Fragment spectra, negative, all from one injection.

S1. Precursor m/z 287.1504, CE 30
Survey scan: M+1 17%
	287.1506 | 100 C14H23O6- (precursor)
	201.1133 | 70 C10H17O4- loss of C4H6O2
	225.1494 | 52 C13H21O3- loss of CH2O3
	243.1602 | 32 C13H23O4- loss of CO2
	103.0399 | 30 C4H7O3- loss of C10H16O3
	85.0294 | 17 C4H5O2-
	96.9598 | 7
	183.1020 | 6 C10H15O3- loss of C4H8O3
	59.0139 | 6 C2H3O2-
	269.1398 | 6 C14H21O5- loss of H2O
-> C14H23O6-; most likely C14H24O6 as [M-H]-. No structure assigned. Retention time: 482 s.
Candidates for C14H24O6 [M-H]-, with the chance of each: 0.10 O=C(O)CCCCCCCC1OC(CC(=O)O)CC1O (in silico); 0.90 something else

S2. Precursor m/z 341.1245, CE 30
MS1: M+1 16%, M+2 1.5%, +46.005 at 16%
	121.0294 | 100 C7H5O2-
	341.1243 | 62 C16H21O8- (precursor)
	59.0137 | 3
	297.1720 | 2
	61.0294 | 2
	122.0326 | 2
	279.1606 | 2
	323.1873 | 1
	250.1531 | 1
-> C16H21O8-; most likely C16H22O8 as [M-H]-. No structure assigned. Class: Benzene and substituted derivatives. Retention time: 483 s.
Candidates for C16H22O8 [M-H]-, with the chance of each: 0.15 O=C(O)c1ccc(C(=O)OCCOCCOCCOCCO)cc1 (in silico); 0.05 bis[2-(2-hydroxyethoxy)ethyl] benzene-1,4-dicarboxylate, O=C(OCCOCCO)c1ccc(C(=O)OCCOCCO)cc1; 0.03 O=C(O)c1cccc(C(=O)OCCOCCOCCOCCO)c1 (in silico); 0.77 something else

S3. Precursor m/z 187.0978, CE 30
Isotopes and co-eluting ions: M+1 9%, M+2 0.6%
	125.0971 | 100 C8H13O- loss of CH2O3
	187.0976 | 66 C9H15O4- (precursor)
	141.8680 | 10
	97.0657 | 6 C6H9O- loss of C3H6O3
	159.8787 | 5
	126.1006 | 4
	143.1078 | 4
	99.9256 | 3
	169.0866 | 2
	61.9882 | 2
-> C9H15O4-; most likely C9H16O4 as [M-H]-. No structure assigned. Retention time: 486 s.
Candidates for C9H16O4 [M-H]-, with the chance of each: 0.30 Azelaic acid, O=C(O)CCCCCCCC(=O)O; 0.70 something else

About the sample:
Acquired on: Thermo Scientific Q Exactive Plus
